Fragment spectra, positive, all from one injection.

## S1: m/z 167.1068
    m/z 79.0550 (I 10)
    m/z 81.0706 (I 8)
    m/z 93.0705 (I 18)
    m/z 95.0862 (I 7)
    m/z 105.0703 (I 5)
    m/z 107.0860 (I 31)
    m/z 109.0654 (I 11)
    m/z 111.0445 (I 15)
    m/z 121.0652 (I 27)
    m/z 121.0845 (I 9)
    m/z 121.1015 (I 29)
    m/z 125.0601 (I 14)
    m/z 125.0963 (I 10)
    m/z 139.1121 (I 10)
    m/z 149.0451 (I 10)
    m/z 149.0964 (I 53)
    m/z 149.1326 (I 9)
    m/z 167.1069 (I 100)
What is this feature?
Composition C10H15O2+; not identified further. Estimated probability 1.00. Eluted at 12.1 min.
Peak assignments: 167.1069 C10H15O2+ (precursor); 149.0964 C10H13O+; 139.1121 C9H15O+; 125.0963 C8H13O+; 125.0601 C7H9O2+; 121.1015 C9H13+; 121.0652 C8H9O+; 111.0445 C6H7O2+; 109.0654 C7H9O+; 107.0860 C8H11+; 105.0703 C8H9+; 95.0862 C7H11+; 93.0705 C7H9+; 81.0706 C6H9+; 79.0550 C6H7+

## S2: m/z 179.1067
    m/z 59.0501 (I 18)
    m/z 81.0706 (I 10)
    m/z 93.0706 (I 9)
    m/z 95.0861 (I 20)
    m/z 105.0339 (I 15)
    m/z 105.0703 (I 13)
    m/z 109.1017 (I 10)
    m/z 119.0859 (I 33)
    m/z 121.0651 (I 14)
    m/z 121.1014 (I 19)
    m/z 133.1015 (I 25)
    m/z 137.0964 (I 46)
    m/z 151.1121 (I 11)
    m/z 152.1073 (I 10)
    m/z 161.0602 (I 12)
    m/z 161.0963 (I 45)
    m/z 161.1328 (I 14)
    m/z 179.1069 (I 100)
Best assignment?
Composition C11H15O2+; not identified further. Class: Organooxygen compounds. Estimated probability 1.00. Eluted at 12.1 min.
Peak assignments: 179.1069 C11H15O2+ (precursor); 161.0963 C11H13O+; 151.1121 C10H15O+; 137.0964 C9H13O+; 133.1015 C10H13+; 121.1014 C9H13+; 121.0651 C8H9O+; 119.0859 C9H11+; 109.1017 C8H13+; 105.0703 C8H9+; 105.0339 C7H5O+; 95.0861 C7H11+; 93.0706 C7H9+; 81.0706 C6H9+; 59.0501 C3H7O+

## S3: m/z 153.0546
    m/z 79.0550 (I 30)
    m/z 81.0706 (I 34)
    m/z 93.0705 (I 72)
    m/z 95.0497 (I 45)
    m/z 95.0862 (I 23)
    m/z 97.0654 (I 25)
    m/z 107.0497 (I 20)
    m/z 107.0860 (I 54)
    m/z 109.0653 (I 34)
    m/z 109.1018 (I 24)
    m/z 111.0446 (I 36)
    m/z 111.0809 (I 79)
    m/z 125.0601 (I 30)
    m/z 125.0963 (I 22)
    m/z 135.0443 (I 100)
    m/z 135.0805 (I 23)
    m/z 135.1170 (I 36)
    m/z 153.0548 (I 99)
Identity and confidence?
Composition C8H9O3+; not identified further. Estimated probability 1.00. Eluted at 12.1 min.
Peak assignments: 153.0548 C8H9O3+ (precursor); 135.0443 C8H7O2+; 125.0601 C7H9O2+; 111.0446 C6H7O2+; 109.0653 C7H9O+; 107.0497 C7H7O+; 97.0654 C6H9O+; 95.0497 C6H7O+; 81.0706 C6H9+; 79.0550 C6H7+

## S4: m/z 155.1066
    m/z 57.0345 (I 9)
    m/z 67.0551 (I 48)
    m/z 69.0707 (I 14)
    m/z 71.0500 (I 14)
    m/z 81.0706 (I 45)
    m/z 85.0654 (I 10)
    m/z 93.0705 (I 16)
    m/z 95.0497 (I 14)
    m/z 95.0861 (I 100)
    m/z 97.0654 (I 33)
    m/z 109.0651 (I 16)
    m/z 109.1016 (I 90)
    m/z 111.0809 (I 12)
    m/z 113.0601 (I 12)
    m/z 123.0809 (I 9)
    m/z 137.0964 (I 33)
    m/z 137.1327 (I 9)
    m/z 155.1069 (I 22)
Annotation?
Likely formula C9H14O2 ([M+H]+, ion C9H15O2+). Estimated probability 0.82. Eluted at 12.1 min.
Chance of each structure for C9H14O2 [M+H]+: 0.21 5-pent-1-enyloxolan-2-one, CCCC=CC1CCC(=O)O1; 0.79 something else
Peak assignments: 155.1069 C9H15O2+ (precursor); 137.0964 C9H13O+; 123.0809 C8H11O+; 113.0601 C6H9O2+; 111.0809 C7H11O+; 109.1016 C8H13+; 109.0651 C7H9O+; 97.0654 C6H9O+; 95.0861 C7H11+; 95.0497 C6H7O+; 93.0705 C7H9+; 85.0654 C5H9O+; 81.0706 C6H9+; 71.0500 C4H7O+; 69.0707 C5H9+; 67.0551 C5H7+; 57.0345 C3H5O+

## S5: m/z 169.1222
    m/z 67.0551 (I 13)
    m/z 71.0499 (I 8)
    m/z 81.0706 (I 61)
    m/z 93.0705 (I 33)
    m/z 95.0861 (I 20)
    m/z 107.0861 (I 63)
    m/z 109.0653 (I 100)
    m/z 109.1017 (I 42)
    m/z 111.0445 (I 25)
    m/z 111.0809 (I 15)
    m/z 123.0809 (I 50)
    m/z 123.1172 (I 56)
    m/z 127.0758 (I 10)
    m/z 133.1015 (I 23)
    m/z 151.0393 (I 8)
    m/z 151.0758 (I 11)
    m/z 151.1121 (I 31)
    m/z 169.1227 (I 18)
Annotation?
Composition C10H17O2+; not identified further. Estimated probability 1.00. Eluted at 12.1 min.
Peak assignments: 169.1227 C10H17O2+ (precursor); 151.1121 C10H15O+; 133.1015 C10H13+; 127.0758 C7H11O2+; 123.1172 C9H15+; 123.0809 C8H11O+; 111.0809 C7H11O+; 111.0445 C6H7O2+; 109.1017 C8H13+; 109.0653 C7H9O+; 107.0861 C8H11+; 95.0861 C7H11+; 93.0705 C7H9+; 81.0706 C6H9+; 71.0499 C4H7O+; 67.0551 C5H7+

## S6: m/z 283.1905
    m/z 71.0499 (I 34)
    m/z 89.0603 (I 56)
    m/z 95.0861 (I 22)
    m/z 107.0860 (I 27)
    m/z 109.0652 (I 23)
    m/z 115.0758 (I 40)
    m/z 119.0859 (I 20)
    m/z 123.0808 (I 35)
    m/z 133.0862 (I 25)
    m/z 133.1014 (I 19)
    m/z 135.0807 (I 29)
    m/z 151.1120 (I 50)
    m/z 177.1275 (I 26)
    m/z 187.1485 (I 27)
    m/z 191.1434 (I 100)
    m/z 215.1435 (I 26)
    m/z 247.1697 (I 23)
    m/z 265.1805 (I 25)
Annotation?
Likely formula C16H26O4 ([M+H]+, ion C16H27O4+). Estimated probability 0.94. Eluted at 12.1 min.
Peak assignments: 265.1805 C16H25O3+; 247.1697 C16H23O2+; 215.1435 C15H19O+; 191.1434 C13H19O+; 187.1485 C14H19+; 177.1275 C12H17O+; 151.1120 C10H15O+; 135.0807 C9H11O+; 133.1014 C10H13+; 123.0808 C8H11O+; 119.0859 C9H11+; 115.0758 C6H11O2+; 109.0652 C7H9O+; 107.0860 C8H11+; 95.0861 C7H11+; 71.0499 C4H7O+

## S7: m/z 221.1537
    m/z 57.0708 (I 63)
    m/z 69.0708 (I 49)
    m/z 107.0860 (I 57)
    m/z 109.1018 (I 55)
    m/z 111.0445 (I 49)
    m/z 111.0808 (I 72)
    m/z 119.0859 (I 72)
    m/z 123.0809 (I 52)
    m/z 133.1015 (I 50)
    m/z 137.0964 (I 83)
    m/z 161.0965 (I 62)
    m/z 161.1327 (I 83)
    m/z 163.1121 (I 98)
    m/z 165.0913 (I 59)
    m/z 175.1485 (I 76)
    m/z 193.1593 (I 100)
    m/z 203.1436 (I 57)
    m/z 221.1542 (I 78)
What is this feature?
Composition C14H21O2+; not identified further. Estimated probability 1.00. Eluted at 12.2 min.
Peak assignments: 221.1542 C14H21O2+ (precursor); 203.1436 C14H19O+; 193.1593 C13H21O+; 175.1485 C13H19+; 165.0913 C10H13O2+; 163.1121 C11H15O+; 161.1327 C12H17+; 161.0965 C11H13O+; 137.0964 C9H13O+; 133.1015 C10H13+; 123.0809 C8H11O+; 119.0859 C9H11+; 111.0808 C7H11O+; 111.0445 C6H7O2+; 109.1018 C8H13+; 107.0860 C8H11+; 69.0708 C5H9+; 57.0708 C4H9+

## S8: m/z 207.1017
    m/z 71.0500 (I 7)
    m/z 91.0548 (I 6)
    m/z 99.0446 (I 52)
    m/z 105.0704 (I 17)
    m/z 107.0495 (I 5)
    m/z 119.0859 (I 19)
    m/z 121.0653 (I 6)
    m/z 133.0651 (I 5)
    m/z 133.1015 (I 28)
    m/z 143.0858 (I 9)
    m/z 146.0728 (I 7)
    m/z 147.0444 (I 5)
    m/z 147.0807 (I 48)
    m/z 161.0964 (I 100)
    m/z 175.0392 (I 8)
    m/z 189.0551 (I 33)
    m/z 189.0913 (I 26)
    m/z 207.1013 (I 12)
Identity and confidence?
Composition C12H15O3+; not identified further. Estimated probability 1.00. Eluted at 12.2 min.
Peak assignments: 207.1013 C12H15O3+ (precursor); 189.0913 C12H13O2+; 161.0964 C11H13O+; 147.0807 C10H11O+; 147.0444 C9H7O2+; 143.0858 C11H11+; 133.1015 C10H13+; 133.0651 C9H9O+; 121.0653 C8H9O+; 119.0859 C9H11+; 107.0495 C7H7O+; 105.0704 C8H9+; 99.0446 C5H7O2+; 91.0548 C7H7+; 71.0500 C4H7O+

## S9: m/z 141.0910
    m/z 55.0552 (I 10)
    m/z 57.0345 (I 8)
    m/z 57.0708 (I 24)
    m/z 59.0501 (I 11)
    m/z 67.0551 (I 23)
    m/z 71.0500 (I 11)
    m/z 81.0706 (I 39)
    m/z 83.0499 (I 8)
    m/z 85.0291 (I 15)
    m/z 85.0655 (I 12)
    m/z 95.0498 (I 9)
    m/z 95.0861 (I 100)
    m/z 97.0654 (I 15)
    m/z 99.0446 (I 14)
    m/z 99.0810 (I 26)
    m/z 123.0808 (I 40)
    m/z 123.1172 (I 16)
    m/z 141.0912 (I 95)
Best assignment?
Composition C8H13O2+; not identified further. Estimated probability 1.00. Eluted at 12.2 min.
Peak assignments: 141.0912 C8H13O2+ (precursor); 123.0808 C8H11O+; 99.0810 C6H11O+; 99.0446 C5H7O2+; 97.0654 C6H9O+; 95.0861 C7H11+; 95.0498 C6H7O+; 85.0655 C5H9O+; 85.0291 C4H5O2+; 83.0499 C5H7O+; 81.0706 C6H9+; 71.0500 C4H7O+; 67.0551 C5H7+; 59.0501 C3H7O+; 57.0708 C4H9+; 57.0345 C3H5O+; 55.0552 C4H7+

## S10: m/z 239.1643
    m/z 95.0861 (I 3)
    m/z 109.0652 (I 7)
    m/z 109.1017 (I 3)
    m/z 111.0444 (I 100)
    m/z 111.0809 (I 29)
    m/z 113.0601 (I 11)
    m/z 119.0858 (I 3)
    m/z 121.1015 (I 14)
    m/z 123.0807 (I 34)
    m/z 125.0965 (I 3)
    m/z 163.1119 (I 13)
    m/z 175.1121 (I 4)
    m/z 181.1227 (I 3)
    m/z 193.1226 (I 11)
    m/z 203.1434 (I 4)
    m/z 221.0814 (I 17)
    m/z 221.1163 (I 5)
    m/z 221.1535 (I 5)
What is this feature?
Composition C14H23O3+; not identified further. Estimated probability 1.00. Eluted at 12.2 min.
Peak assignments: 221.1535 C14H21O2+; 193.1226 C12H17O2+; 163.1119 C11H15O+; 123.0807 C8H11O+; 121.1015 C9H13+; 113.0601 C6H9O2+; 111.0809 C7H11O+; 111.0444 C6H7O2+; 109.0652 C7H9O+

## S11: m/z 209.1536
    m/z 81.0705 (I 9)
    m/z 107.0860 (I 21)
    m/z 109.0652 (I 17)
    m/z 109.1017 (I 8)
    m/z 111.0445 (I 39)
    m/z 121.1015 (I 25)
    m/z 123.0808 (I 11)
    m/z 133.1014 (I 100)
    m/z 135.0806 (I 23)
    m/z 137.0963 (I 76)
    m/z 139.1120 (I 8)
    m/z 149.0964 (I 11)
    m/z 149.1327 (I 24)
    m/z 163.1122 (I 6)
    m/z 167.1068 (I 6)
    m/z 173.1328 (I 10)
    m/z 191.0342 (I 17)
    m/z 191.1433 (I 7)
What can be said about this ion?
Composition C13H21O2+; not identified further. Estimated probability 1.00. Eluted at 12.2 min.
Peak assignments: 191.1433 C13H19O+; 173.1328 C13H17+; 167.1068 C10H15O2+; 163.1122 C11H15O+; 149.1327 C11H17+; 149.0964 C10H13O+; 139.1120 C9H15O+; 137.0963 C9H13O+; 135.0806 C9H11O+; 133.1014 C10H13+; 123.0808 C8H11O+; 121.1015 C9H13+; 111.0445 C6H7O2+; 109.1017 C8H13+; 109.0652 C7H9O+; 107.0860 C8H11+; 81.0705 C6H9+

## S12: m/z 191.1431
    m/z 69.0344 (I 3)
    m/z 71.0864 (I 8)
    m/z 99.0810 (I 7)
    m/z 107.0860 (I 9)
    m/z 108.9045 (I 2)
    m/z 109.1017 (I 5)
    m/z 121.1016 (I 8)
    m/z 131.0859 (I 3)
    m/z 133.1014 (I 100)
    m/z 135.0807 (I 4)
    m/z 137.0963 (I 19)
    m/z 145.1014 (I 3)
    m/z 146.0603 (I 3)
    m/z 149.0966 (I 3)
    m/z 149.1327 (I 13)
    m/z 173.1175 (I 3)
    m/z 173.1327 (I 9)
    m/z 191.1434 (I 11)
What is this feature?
Composition C13H19O+; not identified further. Estimated probability 1.00. Eluted at 12.2 min.
Peak assignments: 191.1434 C13H19O+ (precursor); 173.1327 C13H17+; 149.1327 C11H17+; 137.0963 C9H13O+; 135.0807 C9H11O+; 133.1014 C10H13+; 121.1016 C9H13+; 109.1017 C8H13+; 107.0860 C8H11+; 99.0810 C6H11O+; 71.0864 C5H11+

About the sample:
Sample origin: Mus musculus
Instrument: Q-Exactive
Preparation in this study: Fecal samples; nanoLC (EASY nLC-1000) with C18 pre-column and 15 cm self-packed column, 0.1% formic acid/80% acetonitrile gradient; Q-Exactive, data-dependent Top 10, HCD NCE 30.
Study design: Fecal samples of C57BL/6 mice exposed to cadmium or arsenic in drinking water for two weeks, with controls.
Run details: method: nanoLC Q-Exactive positive DDA; time: 2 weeks exposure; material: feces; strain: C57BL/6; medium: drinking water
Title: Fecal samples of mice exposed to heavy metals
